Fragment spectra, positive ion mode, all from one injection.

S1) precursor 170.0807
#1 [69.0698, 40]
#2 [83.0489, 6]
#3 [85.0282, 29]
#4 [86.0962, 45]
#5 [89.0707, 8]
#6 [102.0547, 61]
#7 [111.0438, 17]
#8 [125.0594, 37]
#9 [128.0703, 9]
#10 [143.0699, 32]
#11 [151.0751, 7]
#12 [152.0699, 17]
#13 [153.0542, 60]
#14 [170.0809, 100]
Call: Composition C8H12NO3+; not identified further. (p = 1.00). Elutes at 3.4 min.
Peaks:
- 69.0698 C5H9+
- 83.0489 C5H7O+
- 85.0282 C4H5O2+
- 86.0962 C5H12N+
- 102.0547 C4H8NO2+
- 111.0438 C6H7O2+
- 125.0594 C7H9O2+
- 128.0703 C6H10NO2+
- 143.0699 C7H11O3+
- 152.0699 C8H10NO2+
- 153.0542 C8H9O3+
- 170.0809 C8H12NO3+ precursor

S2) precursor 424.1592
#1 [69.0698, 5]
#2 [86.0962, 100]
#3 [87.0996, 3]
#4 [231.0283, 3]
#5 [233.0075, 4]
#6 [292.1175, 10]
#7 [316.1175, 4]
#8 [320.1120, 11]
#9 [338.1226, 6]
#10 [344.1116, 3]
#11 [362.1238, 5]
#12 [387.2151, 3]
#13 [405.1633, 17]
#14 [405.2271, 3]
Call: C20H26NO9+; most likely C20H25NO9 as [M+H]+. No structure assigned. (p = 0.95). Elutes at 3.4 min.
Peaks:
- 69.0698 C5H9+
- 86.0962 C5H12N+
- 292.1175 C15H18NO5+
- 320.1120 C16H18NO6+
- 338.1226 C16H20NO7+
- 362.1238 C18H20NO7+

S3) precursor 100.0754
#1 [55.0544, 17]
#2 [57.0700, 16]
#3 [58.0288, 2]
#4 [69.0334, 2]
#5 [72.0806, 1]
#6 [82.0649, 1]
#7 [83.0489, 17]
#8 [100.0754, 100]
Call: Composition C5H10NO+; not identified further. (p = 1.00). Elutes at 3.5 min.
Peaks:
- 55.0544 C4H7+
- 57.0700 C4H9+
- 58.0288 C2H4NO+
- 69.0334 C4H5O+
- 72.0806 C4H10N+
- 82.0649 C5H8N+
- 83.0489 C5H7O+
- 100.0754 C5H10NO+ precursor

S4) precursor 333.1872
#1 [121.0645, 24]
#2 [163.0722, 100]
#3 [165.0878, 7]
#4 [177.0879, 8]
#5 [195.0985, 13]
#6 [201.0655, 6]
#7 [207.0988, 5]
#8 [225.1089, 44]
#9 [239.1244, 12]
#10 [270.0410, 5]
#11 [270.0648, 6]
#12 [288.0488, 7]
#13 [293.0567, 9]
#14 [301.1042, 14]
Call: C12H25N6O5+; most likely C12H24N6O5 as [M+H]+. No structure assigned. (p = 0.93). Elutes at 3.3 min.
Possible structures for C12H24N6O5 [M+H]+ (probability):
- COCN(COC)c1nc(NCO)nc(N(COC)COC)n1, p=0.47
- COCNc1nc(N(CO)COC)nc(N(COC)COC)n1, p=0.30
- not listed, p=0.23
Peaks:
- 121.0645 C8H9O+
- 163.0722 C6H7N6+
- 165.0878 C6H9N6+
- 177.0879 C7H9N6+
- 239.1244 C9H15N6O2+

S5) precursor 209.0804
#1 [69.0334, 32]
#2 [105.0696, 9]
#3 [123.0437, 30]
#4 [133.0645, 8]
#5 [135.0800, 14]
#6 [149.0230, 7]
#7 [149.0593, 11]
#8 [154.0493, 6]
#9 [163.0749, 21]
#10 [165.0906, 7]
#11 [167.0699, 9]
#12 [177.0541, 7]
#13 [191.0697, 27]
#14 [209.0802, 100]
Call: Precursor ion composition C11H13O4+; no structure assigned. Elutes at 3.4 min.
Peaks:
- 69.0334 C4H5O+
- 105.0696 C8H9+
- 123.0437 C7H7O2+
- 133.0645 C9H9O+
- 135.0800 C9H11O+
- 149.0230 C8H5O3+
- 149.0593 C9H9O2+
- 163.0749 C10H11O2+
- 165.0906 C10H13O2+
- 167.0699 C9H11O3+
- 177.0541 C10H9O3+
- 191.0697 C11H11O3+
- 209.0802 C11H13O4+ precursor

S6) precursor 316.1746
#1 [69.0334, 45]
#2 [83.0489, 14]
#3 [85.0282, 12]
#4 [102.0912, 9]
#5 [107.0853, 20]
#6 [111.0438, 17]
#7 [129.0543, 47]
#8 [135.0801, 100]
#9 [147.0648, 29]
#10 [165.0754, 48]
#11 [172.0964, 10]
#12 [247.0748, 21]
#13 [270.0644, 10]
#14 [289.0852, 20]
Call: C15H26NO6+; most likely C15H22O6 as [M+NH4]+. No structure assigned. (p = 0.97). Elutes at 3.3 min.
Peaks:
- 69.0334 C4H5O+
- 83.0489 C5H7O+
- 85.0282 C4H5O2+
- 107.0853 C8H11+
- 111.0438 C6H7O2+
- 129.0543 C6H9O3+
- 135.0801 C9H11O+
- 147.0648 C6H11O4+
- 165.0754 C6H13O5+
- 172.0964 C8H14NO3+

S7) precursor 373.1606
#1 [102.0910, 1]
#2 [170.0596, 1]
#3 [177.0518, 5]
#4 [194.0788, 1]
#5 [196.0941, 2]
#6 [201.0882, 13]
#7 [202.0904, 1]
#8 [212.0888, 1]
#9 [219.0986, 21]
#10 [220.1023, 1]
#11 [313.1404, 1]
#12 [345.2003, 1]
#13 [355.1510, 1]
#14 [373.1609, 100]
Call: C19H26NaO6+; most likely C19H26O6 as [M+Na]+. No structure assigned. (p = 0.92). Elutes at 3.5 min.
Possible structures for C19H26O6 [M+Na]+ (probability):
- CC1=CC(O)C2C(=O)OC(C)CC=CC(=O)C(O)C(O)CC=CC2C1, p=0.13
- CC(O)(C=CC1CC=CC(=O)O1)C(O)CC(O)C=CC=CC=CCO, p=0.03
- not listed, p=0.84
Peaks:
- 177.0518 C8H10NaO3+
- 201.0882 C11H14NaO2+
- 219.0986 C11H16NaO3+
- 373.1609 C19H26NaO6+ precursor

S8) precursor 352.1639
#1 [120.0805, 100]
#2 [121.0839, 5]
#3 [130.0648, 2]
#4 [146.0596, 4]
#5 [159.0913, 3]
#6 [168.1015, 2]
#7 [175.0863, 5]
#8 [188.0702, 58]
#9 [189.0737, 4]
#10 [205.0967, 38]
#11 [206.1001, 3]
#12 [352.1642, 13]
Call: C20H21N3O3, seen as [M+H]+. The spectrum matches H-phe-trp-oh, NC(Cc1ccccc1)C(=O)NC(Cc1c[nH]c2ccccc12)C(=O)O (MSI level 2). Class: Organic acids and derivatives / Carboxylic acids and derivatives. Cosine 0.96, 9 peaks. Elutes at 3.3 min.
Peaks:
- 120.0805 C8H10N+ phenylalanine immonium
- 130.0648 C9H8N+ indolylmethyl (quinolinium)
- 146.0596 C9H8NO+
- 159.0913 C10H11N2+ tryptophan immonium
- 175.0863 C10H11N2O+
- 188.0702 C11H10NO2+ from *C(Cc1c[nH]c2ccccc12)C(=O)O
- 205.0967 C11H13N2O2+ from *NC(Cc1c[nH]c2ccccc12)C(=O)O
- 352.1642 C20H22N3O3+ precursor

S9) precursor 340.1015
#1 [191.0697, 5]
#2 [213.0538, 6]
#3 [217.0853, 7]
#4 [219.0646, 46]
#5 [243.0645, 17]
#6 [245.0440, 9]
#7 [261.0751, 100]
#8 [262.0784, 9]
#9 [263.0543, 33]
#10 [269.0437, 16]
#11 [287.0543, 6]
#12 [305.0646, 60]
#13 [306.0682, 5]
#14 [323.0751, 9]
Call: Composition C15H18NO8+; not identified further. (p = 1.00). Elutes at 3.6 min.
Peaks:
- 191.0697 C11H11O3+
- 213.0538 C13H9O3+
- 217.0853 C13H13O3+
- 219.0646 C12H11O4+
- 243.0645 C14H11O4+
- 245.0440 C13H9O5+
- 261.0751 C14H13O5+
- 263.0543 C13H11O6+
- 269.0437 C15H9O5+
- 287.0543 C15H11O6+
- 305.0646 C15H13O7+
- 323.0751 C15H15O8+

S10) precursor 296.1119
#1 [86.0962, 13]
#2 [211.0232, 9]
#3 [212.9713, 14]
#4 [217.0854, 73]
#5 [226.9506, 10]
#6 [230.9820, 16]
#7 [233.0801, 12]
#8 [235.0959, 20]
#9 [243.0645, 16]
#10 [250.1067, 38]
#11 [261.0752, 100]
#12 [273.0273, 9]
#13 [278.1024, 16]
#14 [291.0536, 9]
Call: Composition C14H18NO6+; not identified further. (p = 1.00). Elutes at 3.5 min.
Peaks:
- 211.0232 C9H7O6+
- 217.0854 C13H13O3+
- 233.0801 C13H13O4+
- 235.0959 C13H15O4+
- 243.0645 C14H11O4+
- 250.1067 C13H16NO4+
- 261.0752 C14H13O5+
- 278.1024 C14H16NO5+

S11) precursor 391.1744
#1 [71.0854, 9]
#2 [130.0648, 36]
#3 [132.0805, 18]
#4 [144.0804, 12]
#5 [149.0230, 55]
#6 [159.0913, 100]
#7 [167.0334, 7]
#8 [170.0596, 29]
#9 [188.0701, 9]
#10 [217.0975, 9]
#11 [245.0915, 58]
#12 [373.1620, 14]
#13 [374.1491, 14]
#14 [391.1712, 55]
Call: Level 2: H-trp-trp-oh | C22H22N4O3 | [M+H]+ | NC(Cc1c[nH]c2ccccc12)C(=O)NC(Cc1c[nH]c2ccccc12)C(=O)O. Class: Carboxylic acids and derivatives. Elutes at 3.6 min.
Peaks:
- 71.0854 C5H11+
- 130.0648 C9H8N+ indolylmethyl (quinolinium)
- 132.0805 C9H10N+ from *Cc1c[nH]c2ccccc12
- 144.0804 C10H10N+
- 149.0230 C8H5O3+
- 159.0913 C10H11N2+ tryptophan immonium
- 170.0596 C11H8NO+
- 188.0701 C11H10NO2+ from *C(Cc1c[nH]c2ccccc12)C(=O)O
- 217.0975 C12H13N2O2+
- 245.0915 C13H13N2O3+
- 374.1491 C22H20N3O3+
- 391.1712 C22H23N4O3+ precursor

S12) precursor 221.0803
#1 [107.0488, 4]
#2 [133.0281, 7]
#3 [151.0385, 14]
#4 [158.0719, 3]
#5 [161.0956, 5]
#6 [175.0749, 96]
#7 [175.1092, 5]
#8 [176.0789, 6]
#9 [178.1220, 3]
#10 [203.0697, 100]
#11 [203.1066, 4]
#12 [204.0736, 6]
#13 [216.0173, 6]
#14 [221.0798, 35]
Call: C12H13O4+; most likely C12H12O4 as [M+H]+. No structure assigned. (p = 0.94). Elutes at 3.3 min.
Peaks:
- 107.0488 C7H7O+
- 133.0281 C8H5O2+
- 151.0385 C8H7O3+
- 175.0749 C11H11O2+
- 203.0697 C12H11O3+
- 221.0798 C12H13O4+ precursor

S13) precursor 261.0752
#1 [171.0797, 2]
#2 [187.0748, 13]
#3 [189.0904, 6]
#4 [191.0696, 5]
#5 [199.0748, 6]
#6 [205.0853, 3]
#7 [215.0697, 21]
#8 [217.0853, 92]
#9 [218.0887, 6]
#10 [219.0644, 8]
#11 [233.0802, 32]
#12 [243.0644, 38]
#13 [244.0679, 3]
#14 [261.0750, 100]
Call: Composition C14H13O5+; not identified further. May be an in-source fragment. (p = 1.00). Elutes at 3.6 min.
Peaks:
- 187.0748 C12H11O2+
- 189.0904 C12H13O2+
- 191.0696 C11H11O3+
- 199.0748 C13H11O2+
- 215.0697 C13H11O3+
- 217.0853 C13H13O3+
- 219.0644 C12H11O4+
- 233.0802 C13H13O4+
- 243.0644 C14H11O4+
- 261.0750 C14H13O5+ precursor

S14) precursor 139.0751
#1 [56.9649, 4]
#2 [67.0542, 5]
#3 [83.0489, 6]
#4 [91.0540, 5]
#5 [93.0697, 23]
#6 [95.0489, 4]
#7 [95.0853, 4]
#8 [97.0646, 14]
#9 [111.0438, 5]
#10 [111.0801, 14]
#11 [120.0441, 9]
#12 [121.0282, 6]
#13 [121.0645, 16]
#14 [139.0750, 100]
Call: Composition C8H11O2+; not identified further. (p = 1.00). Elutes at 3.5 min.
Peaks:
- 67.0542 C5H7+
- 83.0489 C5H7O+
- 91.0540 C7H7+
- 93.0697 C7H9+
- 95.0489 C6H7O+
- 95.0853 C7H11+
- 97.0646 C6H9O+
- 111.0438 C6H7O2+
- 111.0801 C7H11O+
- 121.0645 C8H9O+
- 139.0750 C8H11O2+ precursor

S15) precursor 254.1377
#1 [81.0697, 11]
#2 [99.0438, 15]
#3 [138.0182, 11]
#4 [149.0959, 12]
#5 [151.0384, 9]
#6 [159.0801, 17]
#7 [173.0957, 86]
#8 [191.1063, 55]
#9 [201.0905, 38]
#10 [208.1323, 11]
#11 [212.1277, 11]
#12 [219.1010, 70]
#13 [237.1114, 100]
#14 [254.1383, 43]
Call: Composition C13H20NO4+; not identified further. (p = 1.00). Elutes at 3.4 min.
Peaks:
- 81.0697 C6H9+
- 99.0438 C5H7O2+
- 149.0959 C10H13O+
- 151.0384 C8H7O3+
- 159.0801 C11H11O+
- 173.0957 C12H13O+
- 191.1063 C12H15O2+
- 201.0905 C13H13O2+
- 208.1323 C12H18NO2+
- 212.1277 C11H18NO3+
- 219.1010 C13H15O3+
- 237.1114 C13H17O4+
- 254.1383 C13H20NO4+ precursor

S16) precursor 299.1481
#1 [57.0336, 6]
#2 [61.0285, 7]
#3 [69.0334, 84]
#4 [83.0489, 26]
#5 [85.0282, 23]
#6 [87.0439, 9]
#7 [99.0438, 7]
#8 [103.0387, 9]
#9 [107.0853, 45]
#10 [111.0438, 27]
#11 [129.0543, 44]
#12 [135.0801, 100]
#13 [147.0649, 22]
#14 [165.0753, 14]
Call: C15H23O6+; most likely C15H22O6 as [M+H]+. No structure assigned. (p = 0.98). Elutes at 3.3 min.
Possible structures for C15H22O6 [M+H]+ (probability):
- Cc1ccc(C2OCC(O)C(C(O)C(O)CO)O2)cc1C, p=0.14
- Cc1ccc(C2OC(CO)C(O)C(C(O)CO)O2)cc1C, p=0.11
- Cc1ccc(C2OCC(O)C(C(O)C(O)CO)O2)c(C)c1, p=0.05
- not listed, p=0.70
Peaks:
- 57.0336 C3H5O+
- 61.0285 C2H5O2+
- 69.0334 C4H5O+
- 83.0489 C5H7O+
- 85.0282 C4H5O2+
- 87.0439 C4H7O2+
- 99.0438 C5H7O2+
- 103.0387 C4H7O3+
- 107.0853 C8H11+
- 111.0438 C6H7O2+
- 129.0543 C6H9O3+
- 135.0801 C9H11O+
- 147.0649 C6H11O4+
- 165.0753 C6H13O5+

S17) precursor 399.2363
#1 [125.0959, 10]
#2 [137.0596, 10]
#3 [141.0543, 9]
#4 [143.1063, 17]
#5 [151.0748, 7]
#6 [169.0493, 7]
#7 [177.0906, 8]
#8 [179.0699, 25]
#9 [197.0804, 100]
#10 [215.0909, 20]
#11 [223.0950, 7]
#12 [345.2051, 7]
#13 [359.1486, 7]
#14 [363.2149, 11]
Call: C21H35O7+; most likely C21H34O7 as [M+H]+. No structure assigned. (p = 0.98). Elutes at 3.4 min.
Peaks:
- 125.0959 C8H13O+
- 137.0596 C8H9O2+
- 141.0543 C7H9O3+
- 143.1063 C8H15O2+
- 151.0748 C9H11O2+
- 169.0493 C8H9O4+
- 177.0906 C11H13O2+
- 179.0699 C10H11O3+
- 197.0804 C10H13O4+
- 215.0909 C10H15O5+
- 345.2051 C21H29O4+
- 363.2149 C21H31O5+

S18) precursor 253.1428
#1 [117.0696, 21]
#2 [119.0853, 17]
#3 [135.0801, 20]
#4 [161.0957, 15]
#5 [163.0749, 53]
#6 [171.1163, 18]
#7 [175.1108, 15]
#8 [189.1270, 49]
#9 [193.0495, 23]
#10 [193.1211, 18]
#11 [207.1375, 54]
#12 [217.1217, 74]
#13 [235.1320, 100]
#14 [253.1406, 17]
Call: C14H21O4+; most likely C14H20O4 as [M+H]+. No structure assigned. (p = 0.97). Elutes at 3.5 min.
Peaks:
- 117.0696 C9H9+
- 119.0853 C9H11+
- 135.0801 C9H11O+
- 161.0957 C11H13O+
- 163.0749 C10H11O2+
- 171.1163 C13H15+
- 175.1108 C12H15O+
- 189.1270 C13H17O+
- 193.1211 C12H17O2+
- 207.1375 C13H19O2+
- 217.1217 C14H17O2+
- 235.1320 C14H19O3+
- 253.1406 C14H21O4+ precursor

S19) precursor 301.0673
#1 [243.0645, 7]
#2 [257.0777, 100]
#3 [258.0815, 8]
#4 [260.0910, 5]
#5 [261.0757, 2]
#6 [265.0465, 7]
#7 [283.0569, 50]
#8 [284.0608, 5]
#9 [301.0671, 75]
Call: C14H14NaO6+; most likely C14H14O6 as [M+Na]+. No structure assigned. (p = 0.97). Elutes at 3.5 min.
Possible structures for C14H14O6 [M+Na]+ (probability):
- Alternarienonic acid, COc1cc(O)c(C(=O)O)c(C2=C(C)CC(O)C2=O)c1, p=0.12
- COc1cc(O)c2c(c1)C(C(=O)O)=C(C)CC(O)C2=O, p=0.03
- not listed, p=0.85
Peaks:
- 243.0645 C14H11O4+
- 257.0777 C13H14NaO4+
- 283.0569 C14H12NaO5+
- 301.0671 C14H14NaO6+ precursor

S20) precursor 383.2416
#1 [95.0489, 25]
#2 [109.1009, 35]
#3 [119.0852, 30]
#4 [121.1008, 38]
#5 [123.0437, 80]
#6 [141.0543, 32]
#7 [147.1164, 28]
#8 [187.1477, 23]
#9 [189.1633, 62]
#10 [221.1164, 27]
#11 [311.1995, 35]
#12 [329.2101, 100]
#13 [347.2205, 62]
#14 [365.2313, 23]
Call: Composition C21H35O6+; not identified further. Likely class: Prenol lipids. (p = 1.00). Elutes at 3.5 min.
Peaks:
- 95.0489 C6H7O+
- 109.1009 C8H13+
- 119.0852 C9H11+
- 123.0437 C7H7O2+
- 141.0543 C7H9O3+
- 147.1164 C11H15+
- 187.1477 C14H19+
- 189.1633 C14H21+
- 221.1164 C13H17O3+
- 311.1995 C21H27O2+
- 329.2101 C21H29O3+
- 347.2205 C21H31O4+
- 365.2313 C21H33O5+

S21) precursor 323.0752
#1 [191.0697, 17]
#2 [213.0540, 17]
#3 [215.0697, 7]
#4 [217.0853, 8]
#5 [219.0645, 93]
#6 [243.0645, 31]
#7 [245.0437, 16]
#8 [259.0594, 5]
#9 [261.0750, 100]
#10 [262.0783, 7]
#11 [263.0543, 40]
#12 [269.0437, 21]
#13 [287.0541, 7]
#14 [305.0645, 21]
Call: C15H15O8+; most likely C15H14O8 as [M+H]+. No structure assigned. (p = 0.99). Elutes at 3.6 min.
Possible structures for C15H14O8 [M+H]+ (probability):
- COc1cc(O)c(C(=O)O)c(C2=CC(=O)OC2(C)CC(=O)O)c1, p=0.32
- COc1cc(O)c2c(c1)C1(CC(=O)O)OC(=O)CC1(C)OC2=O, p=0.08
- COc1cc(O)c2c(c1)C(=CC(=O)O)C(C)(CC(=O)O)OC2=O, p=0.06
- not listed, p=0.54
Peaks:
- 191.0697 C11H11O3+
- 213.0540 C13H9O3+
- 215.0697 C13H11O3+
- 217.0853 C13H13O3+
- 219.0645 C12H11O4+
- 243.0645 C14H11O4+
- 245.0437 C13H9O5+
- 259.0594 C14H11O5+
- 261.0750 C14H13O5+
- 263.0543 C13H11O6+
- 269.0437 C15H9O5+
- 287.0541 C15H11O6+
- 305.0645 C15H13O7+

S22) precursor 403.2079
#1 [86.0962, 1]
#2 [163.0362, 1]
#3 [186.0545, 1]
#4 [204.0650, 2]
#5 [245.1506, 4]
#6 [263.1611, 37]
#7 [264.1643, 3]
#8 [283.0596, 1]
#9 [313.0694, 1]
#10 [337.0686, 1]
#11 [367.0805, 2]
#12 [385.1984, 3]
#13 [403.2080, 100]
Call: C21H32NaO6+; most likely C21H32O6 as [M+Na]+. No structure assigned. (p = 0.96). Elutes at 3.6 min.
Peaks:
- 245.1506 C14H22NaO2+
- 263.1611 C14H24NaO3+
- 385.1984 C21H30NaO5+
- 403.2080 C21H32NaO6+ precursor

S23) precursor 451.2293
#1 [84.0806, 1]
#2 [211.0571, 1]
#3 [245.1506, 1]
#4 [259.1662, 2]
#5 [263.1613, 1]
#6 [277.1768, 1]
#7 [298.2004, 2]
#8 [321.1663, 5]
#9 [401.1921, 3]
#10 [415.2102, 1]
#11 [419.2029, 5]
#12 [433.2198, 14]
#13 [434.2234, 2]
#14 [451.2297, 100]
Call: C22H36NaO8+; most likely C22H36O8 as [M+Na]+. No structure assigned. Likely class: Prenol lipids. (p = 0.99). Elutes at 3.3 min.
Peaks:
- 211.0571 C8H12NaO5+
- 245.1506 C14H22NaO2+
- 259.1662 C15H24NaO2+
- 263.1613 C14H24NaO3+
- 277.1768 C15H26NaO3+
- 321.1663 C16H26NaO5+
- 419.2029 C21H32NaO7+
- 433.2198 C22H34NaO7+
- 451.2297 C22H36NaO8+ precursor

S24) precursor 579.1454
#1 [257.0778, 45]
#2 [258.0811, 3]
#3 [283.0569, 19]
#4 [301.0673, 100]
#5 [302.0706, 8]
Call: Composition C28H28NaO12+; not identified further. (p = 0.97). Elutes at 3.5 min.
Peaks:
- 257.0778 C13H14NaO4+
- 283.0569 C14H12NaO5+
- 301.0673 C14H14NaO6+

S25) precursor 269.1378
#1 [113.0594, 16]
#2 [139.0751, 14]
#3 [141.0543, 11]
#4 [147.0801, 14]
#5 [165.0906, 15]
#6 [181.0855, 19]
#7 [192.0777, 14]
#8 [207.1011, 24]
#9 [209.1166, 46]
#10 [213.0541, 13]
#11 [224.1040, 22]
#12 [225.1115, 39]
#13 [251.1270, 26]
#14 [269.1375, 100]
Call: Composition C14H21O5+; not identified further. (p = 1.00). Elutes at 3.6 min.
Peaks:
- 113.0594 C6H9O2+
- 139.0751 C8H11O2+
- 141.0543 C7H9O3+
- 147.0801 C10H11O+
- 165.0906 C10H13O2+
- 181.0855 C10H13O3+
- 192.0777 C11H12O3+•
- 207.1011 C12H15O3+
- 209.1166 C12H17O3+
- 224.1040 C12H16O4+•
- 225.1115 C12H17O4+
- 251.1270 C14H19O4+
- 269.1375 C14H21O5+ precursor

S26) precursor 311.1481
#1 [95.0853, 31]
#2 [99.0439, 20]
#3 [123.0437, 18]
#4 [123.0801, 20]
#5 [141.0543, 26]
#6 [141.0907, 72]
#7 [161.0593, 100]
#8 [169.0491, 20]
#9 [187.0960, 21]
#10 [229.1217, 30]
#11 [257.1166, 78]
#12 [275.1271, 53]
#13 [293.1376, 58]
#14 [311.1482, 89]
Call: C16H23O6+; most likely C16H22O6 as [M+H]+. No structure assigned. (p = 0.94). Elutes at 3.4 min.
Peaks:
- 95.0853 C7H11+
- 99.0439 C5H7O2+
- 123.0437 C7H7O2+
- 123.0801 C8H11O+
- 141.0543 C7H9O3+
- 141.0907 C8H13O2+
- 161.0593 C10H9O2+
- 169.0491 C8H9O4+
- 187.0960 C9H15O4+
- 229.1217 C15H17O2+
- 257.1166 C16H17O3+
- 275.1271 C16H19O4+
- 293.1376 C16H21O5+
- 311.1482 C16H23O6+ precursor

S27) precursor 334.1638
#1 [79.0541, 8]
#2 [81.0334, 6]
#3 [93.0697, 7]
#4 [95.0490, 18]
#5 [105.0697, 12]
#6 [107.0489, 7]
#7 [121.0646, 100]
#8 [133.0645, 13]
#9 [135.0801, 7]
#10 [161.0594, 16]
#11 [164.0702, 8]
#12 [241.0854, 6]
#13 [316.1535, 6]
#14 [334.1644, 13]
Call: Composition C18H24NO5+; not identified further. (p = 1.00). Elutes at 3.3 min.
Peaks:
- 79.0541 C6H7+
- 81.0334 C5H5O+
- 93.0697 C7H9+
- 95.0490 C6H7O+
- 105.0697 C8H9+
- 107.0489 C7H7O+
- 121.0646 C8H9O+
- 133.0645 C9H9O+
- 135.0801 C9H11O+
- 161.0594 C10H9O2+
- 164.0702 C9H10NO2+
- 241.0854 C15H13O3+
- 316.1535 C18H22NO4+
- 334.1644 C18H24NO5+ precursor

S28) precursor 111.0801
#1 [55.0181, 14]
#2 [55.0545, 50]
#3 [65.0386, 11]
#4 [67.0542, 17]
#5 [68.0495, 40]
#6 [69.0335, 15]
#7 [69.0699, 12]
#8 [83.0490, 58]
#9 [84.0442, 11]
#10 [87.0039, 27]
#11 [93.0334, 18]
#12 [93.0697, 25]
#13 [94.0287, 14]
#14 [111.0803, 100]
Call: Composition C7H11O+; not identified further. (p = 1.00). Elutes at 3.3 min.
Peaks:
- 55.0181 C3H3O+
- 55.0545 C4H7+
- 65.0386 C5H5+
- 67.0542 C5H7+
- 69.0335 C4H5O+
- 69.0699 C5H9+
- 83.0490 C5H7O+
- 93.0697 C7H9+
- 111.0803 C7H11O+ precursor

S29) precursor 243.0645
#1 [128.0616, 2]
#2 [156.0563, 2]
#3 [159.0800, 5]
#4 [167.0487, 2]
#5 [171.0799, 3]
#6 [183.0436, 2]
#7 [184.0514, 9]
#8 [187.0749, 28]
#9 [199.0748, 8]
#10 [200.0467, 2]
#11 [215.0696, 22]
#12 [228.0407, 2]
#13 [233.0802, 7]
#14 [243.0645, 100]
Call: Composition C14H11O4+; not identified further. May be an in-source fragment. (p = 1.00). Elutes at 3.5 min.
Peaks:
- 159.0800 C11H11O+
- 167.0487 C12H7O+
- 171.0799 C12H11O+
- 183.0436 C12H7O2+
- 184.0514 C12H8O2+•
- 187.0749 C12H11O2+
- 199.0748 C13H11O2+
- 215.0696 C13H11O3+
- 243.0645 C14H11O4+ precursor

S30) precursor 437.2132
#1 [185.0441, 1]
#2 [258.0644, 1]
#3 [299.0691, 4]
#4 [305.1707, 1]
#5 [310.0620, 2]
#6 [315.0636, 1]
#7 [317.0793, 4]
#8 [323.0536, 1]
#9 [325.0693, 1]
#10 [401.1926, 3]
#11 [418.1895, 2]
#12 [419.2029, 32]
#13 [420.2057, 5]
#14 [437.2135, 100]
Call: C21H34NaO8+; most likely C21H34O8 as [M+Na]+. No structure assigned. (p = 0.92). Elutes at 3.4 min.
Peaks:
- 419.2029 C21H32NaO7+
- 437.2135 C21H34NaO8+ precursor

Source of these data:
Species: Alternaria
Acquired on: Q Exactive
Sample metadata: time: 3 weeks; extract: ethyl acetate; material: fungal culture extract; method: C18 reverse phase, positive ESI, Q Exactive
Study: Chemical and Genetic Fungal Diversity
